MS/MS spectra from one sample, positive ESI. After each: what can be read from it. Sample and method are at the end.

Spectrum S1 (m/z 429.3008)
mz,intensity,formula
109.0982,13,
119.0846,100,C9H11+
135.0778,20,
285.1749,12,
383.2989,12,
393.2864,18,
405.1541,11,
411.2871,31,C27H39O3+ (loss of H2O)
415.2167,23,
429.3001,17,precursor
What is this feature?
The ion is C27H41O4+. RT 5.3 min.

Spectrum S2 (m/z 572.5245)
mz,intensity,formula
117.0905,71,C6H13O2+
175.1331,47,C9H19O3+
186.1241,13,
215.1456,20,
233.1787,20,
244.1655,14,
282.2812,27,
300.2887,19,C18H38NO2+
554.5120,56,C34H68NO4+ (loss of H2O)
572.5272,100,precursor
Identity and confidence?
The ion is C34H70NO5+. RT 9.3 min.

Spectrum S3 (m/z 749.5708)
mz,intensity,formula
247.1671,10,
297.1207,6,
339.2592,11,
357.2786,100,C24H37O2+
358.2814,48,
359.2847,7,
375.2860,9,
458.2378,7,
746.3237,10,
747.3712,9,
Annotation?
The ion is C48H77O6+. RT 4.4 min.

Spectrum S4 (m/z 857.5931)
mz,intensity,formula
121.0650,8,C8H9O+
147.0799,50,C10H11O+
173.0955,38,C12H13O+
277.2173,9,C18H29O2+
393.2799,36,C27H37O2+
394.2852,10,
411.2898,67,C27H39O3+
412.2962,17,C27H40O3+•
429.3001,100,C27H41O4+
430.3070,21,C27H42O4+•
Annotation?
The ion is C54H81O8+. Likely class: Steroids and steroid derivatives. RT 5.8 min.

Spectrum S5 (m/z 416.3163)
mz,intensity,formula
76.0382,33,C2H6NO2+
85.0636,7,C5H9O+
135.1185,9,
147.1149,6,
151.0754,9,C9H11O2+
201.1609,7,
205.1228,7,C13H17O2+
323.2711,28,C24H35+ (loss of C2H7NO3)
341.2832,19,C24H37O+ (loss of C2H5NO2)
416.3162,100,precursor
Annotation?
The ion is C26H42NO3+. Likely class: Steroids and steroid derivatives. RT 7.3 min.
Ranked candidates for C26H43NO4 [M+H-H2O]+: 0.26 Glycolithocholic acid, CC(CCC(=O)NCC(=O)O)C1CCC2C3CCC4CC(O)CCC4(C)C3CCC12C | 0.74 none of these

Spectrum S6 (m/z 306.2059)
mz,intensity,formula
189.1080,4,
199.1725,12,
229.1466,22,C15H19NO+•
244.1682,100,C16H22NO+ (loss of C2H6O2)
245.1734,16,
267.1283,5,
287.1954,14,
288.2000,10,
289.2124,4,
306.2047,58,precursor
Which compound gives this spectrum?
Ion C18H28NO3+, likely [M+H]+ of C18H27NO3; structure open. RT 5.7 min.
Ranked candidates for C18H27NO3 [M+H]+: 0.47 Droxypropine, CCC(=O)C1(c2ccccc2)CCN(CCOCCO)CC1 | 0.53 none of these

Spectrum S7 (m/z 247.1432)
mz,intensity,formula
118.0665,37,
138.0905,10,C8H12NO+
144.0784,17,
146.0595,44,C9H8NO+
156.0791,12,
157.0853,10,
174.0870,7,
188.0699,100,C11H10NO2+ (loss of C3H9N)
189.0764,15,
247.1460,32,precursor
Best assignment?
The ion is C14H19N2O2+. RT 2.2 min.

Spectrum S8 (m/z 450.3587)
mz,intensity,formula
157.0999,21,C12H13+
329.1965,21,
397.3148,74,
398.3146,28,C27H42O2+•
405.1597,22,
415.3202,100,C27H43O3+ (loss of H2O + NH3)
416.3272,32,C27H44O3+•
428.1807,29,
433.3299,44,C27H45O4+ (loss of NH3)
450.3563,36,precursor
What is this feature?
The ion is C27H48NO4+. Likely class: Steroids and steroid derivatives. RT 5.4 min.

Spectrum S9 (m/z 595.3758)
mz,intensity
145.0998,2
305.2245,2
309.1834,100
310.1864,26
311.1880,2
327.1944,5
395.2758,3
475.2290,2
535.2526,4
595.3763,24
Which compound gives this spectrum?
The ion is C38H52NaO4+. RT 5.6 min.

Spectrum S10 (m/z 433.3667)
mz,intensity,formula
98.9822,42,
123.1150,17,
135.0768,15,
151.0752,100,C9H11O2+
177.0917,20,C11H13O2+
205.1216,25,C13H17O2+
235.2374,22,
295.3022,39,
415.3573,86,C28H47O2+ (loss of H2O)
416.3614,19,
What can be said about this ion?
The ion is C28H49O3+. RT 7.3 min.
Ranked candidates for C28H48O3 [M+H]+: 0.10 beta-Tocopheryl quinone, CC1=CC(=O)C(C)=C(CCC(C)(O)CCCC(C)CCCC(C)CCCC(C)C)C1=O | 0.09 gamma-tocopherylquinone, CC1=C(C)C(=O)C(CCC(C)(O)CCCC(C)CCCC(C)CCCC(C)C)=CC1=O | 0.81 none of these

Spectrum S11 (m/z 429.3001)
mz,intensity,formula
95.0844,14,C7H11+
121.0650,32,C8H9O+
147.0801,100,C10H11O+
148.0832,12,
159.0793,14,C11H11O+
173.0959,62,C12H13O+
251.2009,24,C16H27O2+
277.2139,16,C18H29O2+
393.2805,37,C27H37O2+ (loss of 2 H2O)
411.2896,51,C27H39O3+ (loss of H2O)
Best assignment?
The ion is C27H41O4+. RT 5.7 min.

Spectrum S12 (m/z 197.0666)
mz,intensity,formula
140.0445,25,C5H6N3O2+ (loss of C2H3NO)
143.0353,2,
152.0709,2,
154.9693,2,
155.0384,2,
158.0549,2,C5H8N3O3+ (loss of C2HN)
179.0796,4,
180.0659,3,
182.0406,2,
197.0666,100,precursor
Which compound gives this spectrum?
Ion C7H9N4O3+, likely [M+H]+ of C7H8N4O3; structure open. RT 2.0 min.
Ranked candidates for C7H8N4O3 [M+H]+: 0.26 1,7-dimethyluric acid, Cn1c(=O)[nH]c2[nH]c(=O)n(C)c2c1=O | 0.22 1,9-dimethyluric acid, Cn1c(=O)[nH]c2c([nH]c(=O)n2C)c1=O | 0.52 none of these

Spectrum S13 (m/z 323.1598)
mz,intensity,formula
124.0751,21,C7H10NO+
136.0756,22,C8H10NO+
164.0703,68,C9H10NO2+
165.0744,5,
182.0810,100,C9H12NO3+
183.0839,11,
306.1361,2,
323.1613,3,precursor
What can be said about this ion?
Best ion formula, uncertain: C16H23N2O5+. RT 3.0 min.

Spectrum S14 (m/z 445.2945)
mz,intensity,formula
147.0796,44,C10H11O+
171.0805,15,C12H11O+
173.0960,28,C12H13O+
187.1122,8,C13H15O+
225.1266,14,C16H17O+
249.1846,20,C16H25O2+
267.1732,7,C19H23O+
391.2605,11,C27H35O2+ (loss of 3 H2O)
409.2741,100,C27H37O3+ (loss of 2 H2O)
410.2799,19,
Annotation?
Ion C27H41O5+, likely [M+H]+ of C27H40O5; structure open. Likely class: Steroids and steroid derivatives. RT 5.0 min.

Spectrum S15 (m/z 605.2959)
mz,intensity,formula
166.0877,38,
291.1675,33,
299.1386,73,C17H19N2O3+
452.2186,36,
480.2124,100,C26H30N3O6+
481.2150,48,
587.2848,84,C33H39N4O6+ (loss of H2O)
588.2885,30,
589.3085,49,
605.3040,40,
What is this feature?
Ion C33H41N4O7+, likely [M+H]+ of C33H40N4O7; structure open. RT 4.3 min.

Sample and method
Organism or sample type: Homo sapiens
MS platform: maXis
Study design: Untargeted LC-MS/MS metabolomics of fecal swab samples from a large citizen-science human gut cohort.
Material: feces
Extract: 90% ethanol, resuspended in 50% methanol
Project: AmericanGut3K dataset
